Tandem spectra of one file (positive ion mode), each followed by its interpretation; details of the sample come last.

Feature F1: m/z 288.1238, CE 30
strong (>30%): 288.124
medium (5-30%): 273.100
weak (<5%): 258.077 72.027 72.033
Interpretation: Likely formula C16H17NO4 ([M+H]+, ion C16H18NO4+). Confidence 0.96. Eluted at 5.7 min.
Chance of each structure for C16H17NO4 [M+H]+: 7,8-dimethoxy-2,2-dimethyl-6H-pyrano[3,2-c]quinolin-5-one, COc1ccc2c3c(c(=O)[nH]c2c1OC)C=CC(C)(C)O3 0.10 | 1,2,5,8-tetramethoxy-9H-carbazole, COc1ccc2c([nH]c3c(OC)ccc(OC)c32)c1OC 0.10 | 1,2,7,8-tetramethoxy-9H-carbazole, COc1ccc2c([nH]c3c(OC)c(OC)ccc32)c1OC 0.09 | 1,2,4,8-tetramethoxy-9H-carbazole, COc1cc(OC)c2c([nH]c3c(OC)cccc32)c1OC 0.06 | something else 0.65

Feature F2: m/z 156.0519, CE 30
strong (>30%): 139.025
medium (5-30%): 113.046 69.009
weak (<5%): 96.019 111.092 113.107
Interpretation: Assigned ions: 139.025 C4H3N4O2+, 96.019 C3H2N3O+, 69.009 C2HN2O+. Likely formula C4H5N5O2 ([M+H]+, ion C4H6N5O2+). Confidence 0.96. Eluted at 5.7 min.
Chance of each structure for C4H5N5O2 [M+H]+: N=Nc1c(N)[nH]c(=O)[nH]c1=O (in silico) 0.07 | N=Nc1c(O)nc(N)[nH]c1=O (in silico) 0.06 | something else 0.87

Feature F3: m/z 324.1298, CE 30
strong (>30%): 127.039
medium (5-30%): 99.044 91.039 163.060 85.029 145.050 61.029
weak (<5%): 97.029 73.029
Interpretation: Peaks explained: 163.060 C6H11O5+, 145.050 C6H9O4+, 127.039 C6H7O3+, 99.044 C5H7O2+, 91.039 C3H7O3+, 85.029 C4H5O2+. Likely formula C12H18O9 ([M+NH4]+, ion C12H22NO9+). Confidence 0.98. Eluted at 5.7 min.

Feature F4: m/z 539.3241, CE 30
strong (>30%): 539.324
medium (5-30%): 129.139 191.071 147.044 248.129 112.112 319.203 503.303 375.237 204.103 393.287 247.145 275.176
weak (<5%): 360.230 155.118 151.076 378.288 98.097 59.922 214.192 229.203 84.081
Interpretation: Assigned ions: 191.071 C11H11O3+, 129.139 C7H17N2+. Likely formula C30H42N4O5 ([M+H]+, ion C30H43N4O5+). Confidence 0.96. Eluted at 5.7 min.
Chance of each structure for C30H42N4O5 [M+H]+: COc1ccc(C=CC(=O)N2CCCCNCCCNC(c3ccc(O)cc3)CC(=O)NCCC2)cc1OC (in silico) 0.13 | something else 0.87

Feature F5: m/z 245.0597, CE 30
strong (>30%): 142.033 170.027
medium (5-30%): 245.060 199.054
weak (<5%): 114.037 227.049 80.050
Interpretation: Main product ions: 170.027 C7H8NO2S+, 142.033 C6H8NOS+. Likely formula C9H12N2O4S ([M+H]+, ion C9H13N2O4S+). Likely class: Carboxylic acids and derivatives. Confidence 0.98. Eluted at 5.7 min.
Chance of each structure for C9H12N2O4S [M+H]+: O=C(O)CNC(=O)C1CSC2CCC(=O)N21 (in silico) 0.13 | Cc1sc(=O)n(CC(=O)NCC(=O)O)c1C 0.06 | something else 0.81

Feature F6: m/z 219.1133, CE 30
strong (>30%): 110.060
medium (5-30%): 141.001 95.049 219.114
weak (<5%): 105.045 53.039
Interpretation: Composition C12H15N2O2+; not identified further. Confidence 0.99. Eluted at 5.8 min.

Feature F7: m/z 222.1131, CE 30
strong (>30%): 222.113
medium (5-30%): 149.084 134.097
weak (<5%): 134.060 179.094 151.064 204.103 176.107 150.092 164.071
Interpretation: Fragments: 204.103 C12H14NO2+, 134.097 C9H12N+, 134.060 C8H8NO+. Likely formula C12H15NO3 ([M+H]+, ion C12H16NO3+). Confidence 0.90. Eluted at 5.8 min.
Chance of each structure for C12H15NO3 [M+H]+: 2-(4-acetyl-N-methylanilino)propanoic acid, CC(=O)c1ccc(N(C)C(C)C(=O)O)cc1 0.42 | something else 0.58

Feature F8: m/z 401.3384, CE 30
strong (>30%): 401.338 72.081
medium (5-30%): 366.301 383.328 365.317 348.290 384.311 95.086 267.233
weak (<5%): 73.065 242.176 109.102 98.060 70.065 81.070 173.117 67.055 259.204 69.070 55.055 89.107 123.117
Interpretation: Likely formula C22H44N2O4 ([M+H]+, ion C22H45N2O4+). Confidence 0.97. Eluted at 5.8 min.

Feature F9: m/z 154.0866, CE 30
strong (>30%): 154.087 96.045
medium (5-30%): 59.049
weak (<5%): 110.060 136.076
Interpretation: Fragments: 136.076 C8H10NO+, 110.060 C6H8NO+, 96.045 C5H6NO+, 59.049 C3H7O+. Composition C8H12NO2+; not identified further. Confidence 1.00. Eluted at 5.8 min.

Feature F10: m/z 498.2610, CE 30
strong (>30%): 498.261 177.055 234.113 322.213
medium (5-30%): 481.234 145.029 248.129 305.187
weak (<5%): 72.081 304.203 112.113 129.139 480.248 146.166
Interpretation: Composition C27H36N3O6+; not identified further. Likely class: Phenols. Confidence 1.00. Eluted at 5.8 min.

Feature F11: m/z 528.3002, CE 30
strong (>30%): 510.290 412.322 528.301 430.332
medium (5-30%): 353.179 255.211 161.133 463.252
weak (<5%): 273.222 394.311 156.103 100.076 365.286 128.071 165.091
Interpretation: Likely formula C27H45NO7S ([M+H]+, ion C27H46NO7S+). Likely class: Steroids and steroid derivatives. Confidence 0.97. Eluted at 5.8 min.

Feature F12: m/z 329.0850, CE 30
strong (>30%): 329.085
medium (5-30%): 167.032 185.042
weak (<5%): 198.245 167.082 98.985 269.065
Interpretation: Likely formula C12H18O9 ([M+Na]+, ion C12H18NaO9+). Confidence 0.98. Eluted at 5.8 min.

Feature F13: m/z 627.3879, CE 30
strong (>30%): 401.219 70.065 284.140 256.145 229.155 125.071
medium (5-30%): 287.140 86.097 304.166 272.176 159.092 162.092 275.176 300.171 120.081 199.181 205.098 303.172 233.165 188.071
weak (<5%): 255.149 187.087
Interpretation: Peaks explained: 401.219 C21H29N4O4+, 284.140 C16H18N3O2+, 70.065 C4H8N+. Likely formula C33H50N6O6 ([M+H]+, ion C33H51N6O6+). Likely class: Polypeptides. Confidence 0.96. Eluted at 5.8 min.
Chance of each structure for C33H50N6O6 [M+H]+: CCC(C)C(N)C(=O)NC(C(=O)N1CCCC1C(=O)NC(Cc1c[nH]c2ccccc12)C(=O)NC(C(=O)O)C(C)C)C(C)CC (in silico) 0.08 | CCC(C)C(NC(=O)C(N)CC(C)C)C(=O)N1CCCC1C(=O)NC(Cc1c[nH]c2ccccc12)C(=O)NC(C(=O)O)C(C)C (in silico) 0.07 | something else 0.85

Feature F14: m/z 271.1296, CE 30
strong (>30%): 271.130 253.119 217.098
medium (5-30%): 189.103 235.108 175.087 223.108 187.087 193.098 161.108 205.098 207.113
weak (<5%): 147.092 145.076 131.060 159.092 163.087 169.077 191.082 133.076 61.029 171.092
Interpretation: Fragment formulas: 253.119 C12H17N2O4+, 217.098 C12H13N2O2+. Likely formula C12H18N2O5 ([M+H]+, ion C12H19N2O5+). Likely class: Diazines. Confidence 0.99. Eluted at 5.8 min.
Chance of each structure for C12H18N2O5 [M+H]+: OCC(O)C=Cc1cnc(CC(O)C(O)CO)cn1 0.27 | something else 0.73

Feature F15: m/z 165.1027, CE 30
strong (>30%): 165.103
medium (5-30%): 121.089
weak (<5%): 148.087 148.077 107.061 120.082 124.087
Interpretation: Composition C9H13N2O+; not identified further. Confidence 0.99. Eluted at 5.8 min.

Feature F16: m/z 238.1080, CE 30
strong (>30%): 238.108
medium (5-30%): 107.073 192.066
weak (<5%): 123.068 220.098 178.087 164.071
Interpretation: Composition C12H16NO4+; not identified further. Confidence 0.92. Eluted at 5.8 min.

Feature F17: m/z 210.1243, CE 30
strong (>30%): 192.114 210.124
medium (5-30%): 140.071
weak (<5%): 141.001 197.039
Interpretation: Composition C10H16N3O2+; not identified further. Confidence 0.94. Eluted at 5.8 min.

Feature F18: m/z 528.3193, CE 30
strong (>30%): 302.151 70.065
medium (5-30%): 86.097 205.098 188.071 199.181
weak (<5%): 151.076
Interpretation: Likely formula C28H41N5O5 ([M+H]+, ion C28H42N5O5+). Confidence 0.99. Eluted at 5.8 min.
Chance of each structure for C28H41N5O5 [M+H]+: CCC(C)C(NC(=O)C(N)CC(C)C)C(=O)N1CCCC1C(=O)NC(Cc1c[nH]c2ccccc12)C(=O)O (in silico) 0.07 | CCC(C)C(N)C(=O)NC(C(=O)N1CCCC1C(=O)NC(Cc1c[nH]c2ccccc12)C(=O)O)C(C)CC (in silico) 0.04 | something else 0.89

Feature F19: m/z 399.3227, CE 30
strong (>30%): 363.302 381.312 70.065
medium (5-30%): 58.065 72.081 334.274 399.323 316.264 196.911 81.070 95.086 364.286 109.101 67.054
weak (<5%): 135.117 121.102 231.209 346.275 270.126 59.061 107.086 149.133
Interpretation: Likely formula C22H42N2O4 ([M+H]+, ion C22H43N2O4+). Confidence 0.90. Eluted at 5.8 min.

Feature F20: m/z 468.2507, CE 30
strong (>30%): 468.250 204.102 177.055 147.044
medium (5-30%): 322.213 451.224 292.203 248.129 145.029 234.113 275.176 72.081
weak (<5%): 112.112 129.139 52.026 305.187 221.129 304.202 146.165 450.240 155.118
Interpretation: Composition C26H34N3O5+; not identified further. Likely class: Cinnamic acids and derivatives. Confidence 1.00. Eluted at 5.9 min.

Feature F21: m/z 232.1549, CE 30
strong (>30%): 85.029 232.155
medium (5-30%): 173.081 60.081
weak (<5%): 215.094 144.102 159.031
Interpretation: acylcarnitine; CAR 4:0; C11H21NO4; [M+H]+. Eluted at 5.9 min.

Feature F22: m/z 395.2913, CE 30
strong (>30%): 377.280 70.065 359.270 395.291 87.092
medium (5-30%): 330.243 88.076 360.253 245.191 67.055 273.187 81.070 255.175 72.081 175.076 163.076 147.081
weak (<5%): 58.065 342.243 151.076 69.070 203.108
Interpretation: Peaks explained: 377.280 C22H37N2O3+, 70.065 C4H8N+. Likely formula C22H38N2O4 ([M+H]+, ion C22H39N2O4+). Confidence 0.84. Eluted at 5.9 min.

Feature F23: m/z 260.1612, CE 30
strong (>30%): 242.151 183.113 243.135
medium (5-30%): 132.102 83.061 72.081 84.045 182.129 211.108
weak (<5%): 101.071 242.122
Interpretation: Likely formula C11H21N3O4 ([M+H]+, ion C11H22N3O4+). Likely class: Carboxylic acids and derivatives. Confidence 0.99. Eluted at 5.9 min.
Chance of each structure for C11H21N3O4 [M+H]+: COC(=O)C(NC(=O)C(N)CCC(N)=O)C(C)C (in silico) 0.12 | something else 0.88

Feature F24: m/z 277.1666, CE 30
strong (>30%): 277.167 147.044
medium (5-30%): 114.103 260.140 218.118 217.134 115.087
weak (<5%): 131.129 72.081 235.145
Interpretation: The precursor loses H3N (ammonia) to 260.140. Characteristic ions: 147.044 coumaroyl acylium. Tentative: Coumaroyl agmatine (C14H20N4O2, [M+H]+), NC(N)=NCCCCNC(=O)C=Cc1ccc(O)cc1, or a close isomer. Compound class: Phenylpropanoids and polyketides / Cinnamic acids and derivatives. Eluted at 5.9 min.

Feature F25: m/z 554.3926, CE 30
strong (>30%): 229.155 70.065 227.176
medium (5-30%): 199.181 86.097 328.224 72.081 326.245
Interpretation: Likely formula C28H51N5O6 ([M+H]+, ion C28H52N5O6+). Likely class: Polypeptides. Confidence 0.97. Eluted at 5.9 min.

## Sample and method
Organism or sample type: Homo sapiens
Mass spectrometer: Thermo Q Exactive Plus Orbitrap
Study design: Jejunal lumen fluid was sampled from one human subject at about 30 minute intervals over 8 hours. Metabolite profiles across time give insight into gastrointestinal function, with diet and acetaminophen intake recorded.
Time: time point 13
Material: jejunum lumen supernatant
Method: HILIC, positive mode
Sample metadata: factor: Time point 13
Data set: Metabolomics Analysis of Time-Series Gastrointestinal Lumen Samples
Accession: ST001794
